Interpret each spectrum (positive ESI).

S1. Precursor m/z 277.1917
104.050   6.7 [C7H6N+ (C9H19NO2 lost)] / 129.045   5.0 [C8H5N2+ (C8H20O2 lost)] / 130.030   2.7 / 130.160   1.5 / 147.056   38.2 [C8H7N2O+ (C8H18O lost)] / 148.060   2.4 / 203.119   100.0 [C12H15N2O+ (C4H10O lost)] / 204.121   13.1 / 259.181   10.1 [C16H23N2O+ (H2O lost)] / 260.184   1.5 / 277.192   46.9 [C16H25N2O2+ precursor]
Call: Likely formula C16H24N2O2 ([M+H]+, ion C16H25N2O2+). RT = 6.9 min.
Candidates for C16H24N2O2 [M+H]+, with the chance of each: CCCCN(CCCC)C(=N)c1ccccc1C(=O)O (in silico), p=0.14; CCCCN(C=Nc1ccccc1C(=O)O)CCCC (in silico), p=0.05; 3,3-dibutoxyisoindol-1-amine, CCCCOC1(OCCCC)N=C(N)c2ccccc21, p=0.04; not listed, p=0.77

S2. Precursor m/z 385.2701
59.050   9.8 [C3H7O+] / 60.045   7.0 [C2H6NO+] / 83.050   4.7 [C5H7O+] / 84.081   12.6 [C5H10N+] / 97.101   5.9 [C7H13+] / 100.076   85.0 [C5H10NO+] / 101.079   5.1 / 105.071   4.3 [C8H9+] / 107.086   5.1 [C8H11+] / 111.117   5.0 [C8H15+] / 117.092   19.8 [C6H13O2+] / 119.086   4.3 [C9H11+] / 125.097   6.4 [C8H13O+] / 139.112   26.8 [C9H15O+] / 156.139   100.0 [C9H18NO+] / 175.132   5.2 / 193.137   12.9 / 194.126   4.7 / 212.130   5.2 / 225.160   8.3 [C12H21N2O2+ (C8H16O3 lost)] / 230.140   4.7 [C11H20NO4+ (C9H17NO lost)] / 349.249   16.0 [C20H33N2O3+ (2 H2O lost)]
Call: The ion is C20H37N2O5+. RT = 6.7 min

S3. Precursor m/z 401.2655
84.081   34.1 [C5H10N+] / 86.096   34.6 [C5H12N+] / 102.092   8.8 [C5H12NO+] / 109.102   26.8 [C8H13+] / 114.055   13.6 [C5H8NO2+] / 122.096   18.8 [C8H12N+] / 124.113   15.7 [C8H14N+] / 134.097   19.9 [C9H12N+] / 136.112   23.3 [C9H14N+] / 152.108   100.0 [C9H14NO+] / 154.123   98.3 [C9H16NO+] / 158.120   10.4 / 170.119   25.3 [C9H16NO2+] / 170.958   9.6 / 172.134   23.8 [C9H18NO2+] / 189.125   10.1 [C8H17N2O3+] / 196.136   9.5 / 324.949   15.7 / 367.256   11.1 / 383.257   25.5 [C20H35N2O5+ (H2O lost)] / 384.255   9.1 / 385.269   31.5
Call: Best ion formula, uncertain: C20H37N2O6+. RT = 6.8 min

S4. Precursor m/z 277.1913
104.050   6.9 [C7H6N+ (C9H19NO2 lost)] / 120.045   1.1 / 129.045   4.4 [C8H5N2+ (C8H20O2 lost)] / 130.030   2.9 / 130.160   1.0 / 147.056   41.4 [C8H7N2O+ (C8H18O lost)] / 148.059   2.0 / 203.118   100.0 [C12H15N2O+ (C4H10O lost)] / 204.121   12.7 / 259.181   8.3 [C16H23N2O+ (H2O lost)] / 260.184   1.2 / 277.191   43.6 [C16H25N2O2+ precursor]
Call: Likely formula C16H24N2O2 ([M+H]+, ion C16H25N2O2+). RT = 6.8 min.
Candidates for C16H24N2O2 [M+H]+, with the chance of each: CCCCN(CCCC)C(=N)c1ccccc1C(=O)O (in silico), p=0.14; CCCCN(C=Nc1ccccc1C(=O)O)CCCC (in silico), p=0.05; 3,3-dibutoxyisoindol-1-amine, CCCCOC1(OCCCC)N=C(N)c2ccccc21, p=0.04; not listed, p=0.77

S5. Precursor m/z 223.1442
79.055   6.0 [C6H7+ (C6H12N2O2 lost)] / 81.070   8.8 [C6H9+ (C6H10N2O2 lost)] / 91.055   6.6 [C7H7+ (C5H12N2O2 lost)] / 92.051   2.6 / 93.057   14.0 [C6H7N+•] / 94.065   6.4 [C6H8N+ (C6H11NO2 lost)] / 105.043   1.9 / 107.074   3.1 / 108.082   14.9 [C7H10N+ (C5H9NO2 lost)] / 118.065   5.9 [C8H8N+ (C4H11NO2 lost)] / 121.076   2.2 / 132.069   8.1 / 136.076   31.1 [C8H10NO+ (C4H9NO lost)] / 136.112   7.4 [C9H14N+ (C3H5NO2 lost)] / 147.093   11.6 [C9H11N2+ (C3H8O2 lost)] / 160.112   2.3 / 161.109   2.0 / 162.116   2.9 / 177.139   47.1 [C11H17N2+ (CH2O2 lost)] / 178.143   3.0 / 205.134   100.0 [C12H17N2O+ (H2O lost)] / 206.137   7.8
Call: The ion is C12H19N2O2+. RT = 6.8 min

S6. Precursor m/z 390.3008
83.087   3.9 / 91.056   5.0 / 93.071   5.8 / 95.085   4.8 / 100.077   15.1 [C5H10NO+] / 105.071   7.2 [C8H9+] / 107.085   6.3 [C8H11+] / 109.103   4.2 [C8H13+] / 119.088   7.6 / 133.101   3.9 / 145.103   7.7 / 157.102   7.4 [C12H13+] / 159.120   5.3 / 171.119   5.5 / 185.132   5.5 / 199.149   10.3 [C15H19+ (C9H21NO3 lost)] / 319.246   4.9 / 337.255   8.8 [C24H33O+ (2 H2O + NH3 lost)] / 354.280   100.0 [C24H36NO+ (2 H2O lost)] / 355.283   22.6 / 371.257   6.9 / 372.291   13.4 [C24H38NO2+ (H2O lost)]
Call: The ion is C24H40NO3+. RT = 6.7 min.
Candidates, with the chance of each: CC(CCC(N)=O)C1CCC2C3C(O)CC4CC(O)CCC4(C)C3CC(O)C12C as [M+H-H2O]+, p=0.26; CC(CCC(N)=O)C1CCC2=C3CCC4CC(O)CCC4(C)C3CC(O)C21C as [M+H]+, p=0.07; CC(CCC(N)=O)C1CCC2C3C(=O)CC4CC(O)CCC4(C)C3CCC12C as [M+H]+, p=0.04; not listed, p=0.63

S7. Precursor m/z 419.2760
60.045   4.0 [C2H6NO+] / 81.070   4.5 [C6H9+] / 87.055   3.6 / 109.102   37.0 [C8H13+] / 111.057   3.8 / 150.077   29.0 [C5H12NO4+] / 152.108   5.5 [C9H14NO+] / 186.150   5.5 [C10H20NO2+] / 196.134   55.3 [C11H18NO2+] / 197.137   4.7 / 206.139   26.5 [C9H20NO4+] / 213.160   15.6 [C11H21N2O2+] / 214.144   40.4 [C11H20NO3+] / 215.148   3.6 / 231.170   6.5 / 257.150   4.0 / 383.255   86.1 [C20H35N2O5+ (2 H2O lost)] / 384.258   16.5 / 385.269   5.5 / 401.266   100.0 [C20H37N2O6+ (H2O lost)] / 402.269   17.2 / 419.276   25.3 [C20H39N2O7+ precursor]
Call: Best ion formula, uncertain: C20H39N2O7+. RT = 6.8 min

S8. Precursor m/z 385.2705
60.045   4.4 [C2H6NO+] / 72.082   4.2 [C4H10N+] / 81.070   3.3 / 87.056   5.2 [C3H7N2O+] / 97.102   8.3 [C7H13+] / 100.076   100.0 [C5H10NO+] / 101.080   4.0 / 107.087   3.9 / 111.118   4.9 [C8H15+] / 117.091   7.2 [C6H13O2+] / 125.097   7.6 [C8H13O+] / 139.113   25.6 [C9H15O+] / 156.139   79.6 [C9H18NO+] / 157.142   5.9 / 184.134   4.2 [C10H18NO2+] / 194.119   4.6 [C11H16NO2+ (C9H21NO3 lost)] / 212.129   14.2 [C11H18NO3+ (C9H19NO2 lost)] / 225.162   12.3 [C12H21N2O2+ (C8H16O3 lost)] / 230.138   3.9 / 349.249   18.2 [C20H33N2O3+ (2 H2O lost)] / 350.253   4.4 / 367.262   5.1 [C20H35N2O4+ (H2O lost)]
Call: The ion is C20H37N2O5+. RT = 6.7 min

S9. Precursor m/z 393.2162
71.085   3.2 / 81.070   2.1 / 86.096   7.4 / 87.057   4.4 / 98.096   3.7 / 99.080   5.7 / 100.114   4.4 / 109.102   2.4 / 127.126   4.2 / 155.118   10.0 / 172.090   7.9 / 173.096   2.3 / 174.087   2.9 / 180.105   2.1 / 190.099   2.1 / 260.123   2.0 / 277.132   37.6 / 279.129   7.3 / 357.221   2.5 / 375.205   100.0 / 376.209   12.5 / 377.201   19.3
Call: Unassigned. RT = 6.9 min

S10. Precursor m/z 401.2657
84.081   27.5 [C5H10N+] / 86.097   26.6 [C5H12N+] / 96.045   6.0 [C5H6NO+] / 109.101   25.0 [C8H13+] / 114.056   11.8 [C5H8NO2+] / 122.097   21.8 [C8H12N+] / 124.113   16.5 [C8H14N+] / 134.097   19.6 [C9H12N+] / 136.113   21.0 [C9H14N+] / 152.108   100.0 [C9H14NO+] / 153.110   7.4 / 154.123   91.3 [C9H16NO+] / 170.118   20.4 [C9H16NO2+] / 172.134   21.2 [C9H18NO2+] / 196.134   13.0 [C11H18NO2+] / 214.144   6.2 [C11H20NO3+ (C9H17NO3 lost)] / 365.245   9.9 [C20H33N2O4+ (2 H2O lost)] / 367.260   9.2 / 383.255   44.5 [C20H35N2O5+ (H2O lost)] / 384.257   9.7 / 385.270   38.4 / 401.265   5.4 [C20H37N2O6+ precursor]
Call: Likely formula C20H36N2O6 ([M+H]+, ion C20H37N2O6+). RT = 6.6 min.
Candidates for C20H36N2O6 [M+H]+, with the chance of each: CC(C)CCCCC(=O)NC(CO)C(=O)NC(CC(C)C)C(=O)C1(CO)CO1, p=0.42; not listed, p=0.58

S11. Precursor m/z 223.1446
77.040   2.6 / 79.054   8.3 [C6H7+ (C6H12N2O2 lost)] / 80.049   2.5 / 81.070   8.1 [C6H9+ (C6H10N2O2 lost)] / 91.053   5.0 / 93.058   18.5 [C6H7N+•] / 94.065   6.4 [C6H8N+ (C6H11NO2 lost)] / 106.065   3.6 / 107.074   3.4 / 108.081   13.8 [C7H10N+ (C5H9NO2 lost)] / 109.085   2.0 / 118.066   4.5 [C8H8N+ (C4H11NO2 lost)] / 121.075   2.2 / 132.070   5.2 / 136.076   27.9 [C8H10NO+ (C4H9NO lost)] / 136.114   6.3 / 137.080   4.6 / 147.093   11.1 [C9H11N2+ (C3H8O2 lost)] / 177.139   39.8 [C11H17N2+ (CH2O2 lost)] / 178.141   2.6 / 205.134   100.0 [C12H17N2O+ (H2O lost)] / 206.136   6.8
Call: The ion is C12H19N2O2+. RT = 6.8 min

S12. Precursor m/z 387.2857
60.045   8.8 [C2H6NO+] / 81.071   9.2 [C6H9+] / 84.081   23.3 [C5H10N+] / 95.086   11.5 [C7H11+] / 97.102   11.1 [C7H13+] / 100.077   17.4 [C5H10NO+] / 102.092   81.1 [C5H12NO+] / 105.070   9.4 [C8H9+] / 107.087   6.9 [C8H11+] / 123.118   14.8 [C9H15+] / 125.096   7.4 [C8H13O+] / 140.144   9.6 [C9H18N+] / 158.154   9.1 [C9H20NO+] / 194.117   7.6 / 209.165   7.0 [C12H21N2O+ (C8H18O4 lost)] / 212.128   16.1 [C11H18NO3+ (C9H21NO2 lost)] / 230.138   18.9 / 337.253   8.9 / 351.264   100.0 [C20H35N2O3+ (2 H2O lost)] / 352.268   21.5 / 354.280   45.5 / 369.275   29.9 [C20H37N2O4+ (H2O lost)]
Call: Likely formula C20H38N2O5 ([M+H]+, ion C20H39N2O5+). RT = 6.6 min

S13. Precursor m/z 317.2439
60.045   1.6 / 69.071   3.6 / 71.050   1.2 / 86.097   12.9 [C5H12N+] / 100.112   3.6 / 125.133   3.3 / 130.087   1.8 / 140.071   12.9 [C7H10NO2+ (C9H23NO2 lost)] / 142.159   19.1 [C9H20N+ (C7H13NO4 lost)] / 155.119   3.5 / 157.098   1.2 / 158.081   1.9 / 160.170   14.3 [C9H22NO+ (C7H11NO3 lost)] / 211.181   12.5 [C12H23N2O+ (C4H10O3 lost)] / 229.192   3.4 / 281.223   100.0 [C16H29N2O2+ (2 H2O lost)] / 282.226   13.4
Call: Likely formula C16H32N2O4 ([M+H]+, ion C16H33N2O4+). Likely class: Carboxylic acids and derivatives. RT = 6.8 min

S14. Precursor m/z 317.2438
60.045   2.9 / 69.071   5.7 [C5H9+] / 86.097   14.9 [C5H12N+] / 100.112   3.8 / 125.133   4.5 [C9H17+ (C7H16N2O4 lost)] / 130.087   1.7 / 140.071   12.9 [C7H10NO2+ (C9H23NO2 lost)] / 142.159   21.1 [C9H20N+ (C7H13NO4 lost)] / 155.119   2.8 / 157.098   1.3 / 158.082   2.6 / 160.170   15.1 [C9H22NO+ (C7H11NO3 lost)] / 211.181   12.4 [C12H23N2O+ (C4H10O3 lost)] / 229.191   2.5 / 281.223   100.0 [C16H29N2O2+ (2 H2O lost)] / 282.226   9.4
Call: Likely formula C16H32N2O4 ([M+H]+, ion C16H33N2O4+). RT = 6.8 min

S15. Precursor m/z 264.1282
106.041   1.0 / 121.051   2.3 / 123.068   2.0 / 148.063   18.1 [C6H6N5+ (C6H12S lost)] / 164.016   9.7 / 179.039   3.6 / 196.066   100.0 [C7H10N5S+ (C5H8 lost)] / 197.068   8.5 / 198.061   2.0 / 264.128   26.9 [C12H18N5S+ precursor]
Call: Likely formula C12H17N5S ([M+H]+, ion C12H18N5S+). RT = 6.6 min.
Candidates for C12H17N5S [M+H]+, with the chance of each: CSc1nc(NCC=C(C)C)c2ncn(C)c2n1, p=0.48; CSc1nc(NCC=C(C)C)c2c(ncn2C)n1, p=0.05; CSc1nc(NCC=C(C)C)c2n[nH]c(C)c2n1, p=0.03; CSc1nc(NCC=C(C)C)c2[nH]c(C)nc2n1 (in silico), p=0.03; not listed, p=0.41

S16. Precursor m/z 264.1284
69.071   1.1 / 107.036   1.3 / 121.051   3.1 / 123.068   2.7 / 148.062   23.5 [C6H6N5+ (C6H12S lost)] / 149.066   1.1 / 164.016   13.2 [C6H4N4S+•] / 179.040   5.7 [C7H7N4S+ (C5H11N lost)] / 196.066   100.0 [C7H10N5S+ (C5H8 lost)] / 197.068   9.9 / 198.062   2.7 / 208.066   1.5 / 264.128   29.4 [C12H18N5S+ precursor]
Call: Likely formula C12H17N5S ([M+H]+, ion C12H18N5S+). RT = 6.6 min.
Candidates for C12H17N5S [M+H]+, with the chance of each: CSc1nc(NCC=C(C)C)c2ncn(C)c2n1, p=0.48; CSc1nc(NCC=C(C)C)c2c(ncn2C)n1, p=0.05; CSc1nc(NCC=C(C)C)c2n[nH]c(C)c2n1, p=0.03; CSc1nc(NCC=C(C)C)c2[nH]c(C)nc2n1 (in silico), p=0.03; not listed, p=0.41

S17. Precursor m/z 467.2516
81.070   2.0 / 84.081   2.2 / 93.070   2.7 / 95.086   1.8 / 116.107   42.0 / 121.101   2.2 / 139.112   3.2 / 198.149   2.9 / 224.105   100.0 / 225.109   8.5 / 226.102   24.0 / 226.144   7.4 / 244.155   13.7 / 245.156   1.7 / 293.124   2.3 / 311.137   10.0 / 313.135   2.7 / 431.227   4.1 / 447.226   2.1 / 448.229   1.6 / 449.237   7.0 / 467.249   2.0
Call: Not annotated. RT = 6.7 min

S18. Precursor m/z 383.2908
81.070   10.8 [C6H9+] / 84.081   24.4 [C5H10N+] / 87.056   6.6 [C3H7N2O+] / 95.086   37.3 [C7H11+] / 100.077   10.1 [C5H10NO+] / 102.092   100.0 [C5H12NO+] / 103.097   7.7 / 105.070   6.6 [C8H9+] / 109.102   8.4 [C8H13+] / 117.092   6.3 [C6H13O2+] / 123.118   13.4 [C9H15+] / 140.144   6.6 [C9H18N+] / 144.139   11.7 [C8H18NO+] / 153.104   8.0 / 156.137   6.8 / 208.134   8.8 [C12H18NO2+ (C9H21NO2 lost)] / 209.164   6.9 / 225.162   7.8 [C12H21N2O2+ (C9H18O2 lost)] / 226.144   11.8 [C12H20NO3+ (C9H19NO lost)] / 227.176   10.4 [C12H23N2O2+ (C9H16O2 lost)] / 347.271   39.9 [C21H35N2O2+ (2 H2O lost)] / 365.281   22.4 [C21H37N2O3+ (H2O lost)]
Call: The ion is C21H39N2O4+. RT = 6.9 min

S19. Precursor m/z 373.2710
60.045   1.6 / 97.102   2.2 / 102.091   1.1 / 109.102   1.8 / 125.097   1.8 / 126.129   1.0 / 127.112   1.7 / 144.139   100.0 [C8H18NO+] / 145.143   7.1 / 184.134   4.3 [C10H18NO2+ (C9H19NO3 lost)] / 212.129   7.5 [C11H18NO3+ (C8H19NO2 lost)] / 213.160   4.9 [C11H21N2O2+ (C8H16O3 lost)] / 230.139   14.5 [C11H20NO4+ (C8H17NO lost)] / 231.143   1.5 / 231.171   11.9 [C11H23N2O3+ (C8H14O2 lost)] / 232.173   1.1 / 337.251   4.3 [C19H33N2O3+ (2 H2O lost)] / 355.260   2.6
Call: Likely formula C19H36N2O5 ([M+H]+, ion C19H37N2O5+). RT = 6.7 min

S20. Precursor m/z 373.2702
55.057   2.0 / 60.046   2.4 / 81.069   3.0 / 95.086   4.3 [C7H11+] / 100.077   4.8 [C5H10NO+] / 105.070   2.9 / 107.087   3.2 / 109.102   2.7 / 117.070   2.3 / 133.101   2.4 / 143.089   2.2 / 144.139   100.0 [C8H18NO+] / 145.102   2.6 / 145.143   8.6 / 157.102   2.6 / 199.152   3.0 / 213.158   2.8 / 230.140   10.9 [C11H20NO4+ (C8H17NO lost)] / 231.171   4.4 [C11H23N2O3+ (C8H14O2 lost)] / 337.251   3.8 / 354.280   15.5 / 355.265   3.3
Call: Likely formula C19H36N2O5 ([M+H]+, ion C19H37N2O5+). RT = 6.6 min

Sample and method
Organism: Streptomyces sp. BRA-346
MS platform: ESI-qQTOF Impact II
Study design: Streptomyces sp. BRA-346 was cultured in A1 medium with or without chemical elicitors to induce epoxyketone peptide production. Crude ethyl acetate extracts and 50% methanol C8 fractions were compared by UPLC-MS/MS and molecular networking.
Dose: 100 ug/ml
Medium: A1 medium
Treatment: ampicillin
Dataset: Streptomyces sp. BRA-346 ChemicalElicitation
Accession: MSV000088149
